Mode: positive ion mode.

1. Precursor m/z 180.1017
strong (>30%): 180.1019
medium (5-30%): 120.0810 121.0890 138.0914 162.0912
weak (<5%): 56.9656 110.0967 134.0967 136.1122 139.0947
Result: Ion formula C10H14NO2+; adduct and structure open. tR 219 s.
Peak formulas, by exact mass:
m/z 110.0967 C7H12N+
m/z 120.0810 C8H10N+
m/z 121.0890 C8H11N+•
m/z 134.0967 C9H12N+
m/z 136.1122 C9H14N+
m/z 138.0914 C8H12NO+
m/z 162.0912 C10H12NO+
m/z 180.1019 C10H14NO2+ precursor

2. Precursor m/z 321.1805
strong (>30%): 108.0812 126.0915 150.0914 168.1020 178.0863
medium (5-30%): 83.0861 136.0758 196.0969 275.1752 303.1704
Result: Ion C17H25N2O4+, likely [M+H]+ of C17H24N2O4; structure open. tR 220 s.
Peak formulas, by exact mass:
m/z 83.0861 C6H11+
m/z 108.0812 C7H10N+
m/z 126.0915 C7H12NO+
m/z 136.0758 C8H10NO+
m/z 150.0914 C9H12NO+
m/z 168.1020 C9H14NO2+
m/z 178.0863 C10H12NO2+
m/z 196.0969 C10H14NO3+
m/z 275.1752 C16H23N2O2+
m/z 303.1704 C17H23N2O3+

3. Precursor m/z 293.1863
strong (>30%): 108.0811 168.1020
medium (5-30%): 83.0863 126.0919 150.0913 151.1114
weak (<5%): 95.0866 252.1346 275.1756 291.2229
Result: Ion formula C16H25N2O3+; adduct and structure open. tR 220 s.
Peak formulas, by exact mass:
m/z 83.0863 C6H11+
m/z 108.0811 C7H10N+
m/z 126.0919 C7H12NO+
m/z 150.0913 C9H12NO+
m/z 151.1114 C10H15O+
m/z 168.1020 C9H14NO2+
m/z 275.1756 C16H23N2O2+

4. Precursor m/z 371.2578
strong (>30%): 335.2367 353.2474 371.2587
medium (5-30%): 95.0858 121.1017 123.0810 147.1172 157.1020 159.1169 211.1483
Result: Ion formula C24H35O3+; adduct and structure open. tR 221 s.
Peak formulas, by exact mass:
m/z 95.0858 C7H11+
m/z 121.1017 C9H13+
m/z 123.0810 C8H11O+
m/z 147.1172 C11H15+
m/z 157.1020 C12H13+
m/z 159.1169 C12H15+
m/z 211.1483 C16H19+
m/z 335.2367 C24H31O+
m/z 353.2474 C24H33O2+
m/z 371.2587 C24H35O3+ precursor

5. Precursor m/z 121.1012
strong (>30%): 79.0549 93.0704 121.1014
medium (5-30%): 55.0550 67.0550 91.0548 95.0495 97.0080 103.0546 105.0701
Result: Ion formula C9H13+; adduct and structure open. May be an in-source fragment. tR 222 s.
Peak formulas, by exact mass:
m/z 55.0550 C4H7+
m/z 67.0550 C5H7+
m/z 79.0549 C6H7+
m/z 91.0548 C7H7+
m/z 93.0704 C7H9+
m/z 105.0701 C8H9+
m/z 121.1014 C9H13+ precursor

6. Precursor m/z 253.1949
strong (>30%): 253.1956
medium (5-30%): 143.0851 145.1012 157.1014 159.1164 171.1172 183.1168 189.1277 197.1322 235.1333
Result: Ion formula C19H25+; adduct and structure open. tR 222 s.
Peak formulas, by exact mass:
m/z 143.0851 C11H11+
m/z 145.1012 C11H13+
m/z 157.1014 C12H13+
m/z 159.1164 C12H15+
m/z 171.1172 C13H15+
m/z 183.1168 C14H15+
m/z 197.1322 C15H17+
m/z 253.1956 C19H25+ precursor
Ranked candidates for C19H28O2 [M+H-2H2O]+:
18% Dehydroepiandrosterone, CC12CCC3C(CC=C4CC(O)CCC43C)C1CCC2=O
5% CC12CCCC1C1=CC=C3CC(O)CCC3(C)C1C(O)C2
77% something else

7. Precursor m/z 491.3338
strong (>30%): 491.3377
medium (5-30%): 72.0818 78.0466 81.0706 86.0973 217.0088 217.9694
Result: No confident match or formula. tR 222 s.

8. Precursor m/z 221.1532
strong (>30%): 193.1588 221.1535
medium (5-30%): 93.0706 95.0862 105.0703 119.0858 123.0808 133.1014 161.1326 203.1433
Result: Ion formula C14H21O2+; adduct and structure open. tR 224 s.
Peak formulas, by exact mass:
m/z 93.0706 C7H9+
m/z 95.0862 C7H11+
m/z 105.0703 C8H9+
m/z 119.0858 C9H11+
m/z 123.0808 C8H11O+
m/z 133.1014 C10H13+
m/z 161.1326 C12H17+
m/z 193.1588 C13H21O+
m/z 203.1433 C14H19O+
m/z 221.1535 C14H21O2+ precursor

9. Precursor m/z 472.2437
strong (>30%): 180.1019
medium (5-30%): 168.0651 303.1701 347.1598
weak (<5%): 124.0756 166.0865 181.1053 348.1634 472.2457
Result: No annotation. tR 225 s.

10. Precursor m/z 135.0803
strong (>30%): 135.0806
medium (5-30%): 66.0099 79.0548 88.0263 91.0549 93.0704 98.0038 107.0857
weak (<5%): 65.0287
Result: Ion formula C9H11O+; adduct and structure open. tR 225 s.
Peak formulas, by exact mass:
m/z 66.0099 C4H2O+•
m/z 79.0548 C6H7+
m/z 91.0549 C7H7+
m/z 93.0704 C7H9+
m/z 107.0857 C8H11+
m/z 135.0806 C9H11O+ precursor

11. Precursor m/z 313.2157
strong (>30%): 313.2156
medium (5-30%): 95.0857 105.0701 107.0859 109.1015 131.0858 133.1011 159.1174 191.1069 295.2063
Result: Ion formula C21H29O2+; adduct and structure open. tR 229 s.
Peak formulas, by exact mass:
m/z 95.0857 C7H11+
m/z 105.0701 C8H9+
m/z 107.0859 C8H11+
m/z 109.1015 C8H13+
m/z 131.0858 C10H11+
m/z 133.1011 C10H13+
m/z 159.1174 C12H15+
m/z 191.1069 C12H15O2+
m/z 295.2063 C21H27O+
m/z 313.2156 C21H29O2+ precursor
Ranked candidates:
9% Alfadolone, CC12CC(=O)C3C(CCC4CC(O)CCC43C)C1CCC2C(=O)CO as [M+H-2H2O]+
5% dydrogesterone, CC(=O)C1CCC2C3C=CC4=CC(=O)CCC4(C)C3CCC12C as [M+H]+
86% something else

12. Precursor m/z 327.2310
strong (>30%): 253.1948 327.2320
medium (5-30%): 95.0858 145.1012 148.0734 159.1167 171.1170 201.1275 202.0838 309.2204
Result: Ion formula C22H31O2+; adduct and structure open. tR 230 s.
Peak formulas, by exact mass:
m/z 95.0858 C7H11+
m/z 145.1012 C11H13+
m/z 159.1167 C12H15+
m/z 171.1170 C13H15+
m/z 201.1275 C14H17O+
m/z 253.1948 C19H25+
m/z 327.2320 C22H31O2+ precursor

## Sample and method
Sample origin: Rattus norvegicus
MS platform: Q Exactive
Run details: treatment: control diet; sleep: ad libitum; material: feces; latitude and longitude as deposited: 42.06 N, 87.67 W; strain: Sprague Dawley; time: time point 4; method: C18 reverse phase, positive mode, Q Exactive; extract: methanol-water methanol-water (1:1)
Dataset: ONR Primary - Stool and Plasma
